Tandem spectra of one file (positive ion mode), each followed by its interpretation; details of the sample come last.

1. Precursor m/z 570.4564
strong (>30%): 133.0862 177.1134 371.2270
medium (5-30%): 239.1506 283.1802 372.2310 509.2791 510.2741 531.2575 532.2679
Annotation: Fragments: 371.2270 C16H35O9+, 133.0862 C6H13O3+. C29H64NO9+; most likely C29H60O9 as [M+NH4]+. No structure assigned. (p = 0.94). Retention time: 6.8 min.
Possible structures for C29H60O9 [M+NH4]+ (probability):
- CCCCCCCCCCCC(C)OCCOCCOCCOCCOCCOCCOCCOCCO (0.17)
- CCCCCCCCCCCCCOCCOCCOCCOCCOCCOCCOCCOCCO (0.05)
- other (0.78)

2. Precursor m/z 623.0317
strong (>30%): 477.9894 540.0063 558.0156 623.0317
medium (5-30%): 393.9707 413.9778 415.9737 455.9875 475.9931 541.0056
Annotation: No confident match or formula. Retention time: 6.9 min.

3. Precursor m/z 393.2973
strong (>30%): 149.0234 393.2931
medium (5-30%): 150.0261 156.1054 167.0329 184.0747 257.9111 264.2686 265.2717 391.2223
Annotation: No confident match or formula. Retention time: 8.1 min.

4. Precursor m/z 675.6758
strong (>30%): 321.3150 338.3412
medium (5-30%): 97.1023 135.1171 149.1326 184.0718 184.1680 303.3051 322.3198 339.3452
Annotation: Fragment formulas: 338.3412 C22H44NO+, 321.3150 C22H41O+, 303.3051 C22H39+, 135.1171 C10H15+. The ion is C44H87N2O2+. (p = 1.00). Retention time: 8.3 min.

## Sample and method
Study organism: Chordata
MS platform: maXis
Sample metadata: health: no disease reported; method: C18 reverse phase, ESI positive, maXis Impact HD; material: feces (bile acid extract); extract: methanol (100%); animal group: mammal
Data set: TEST Bile Acids
Repository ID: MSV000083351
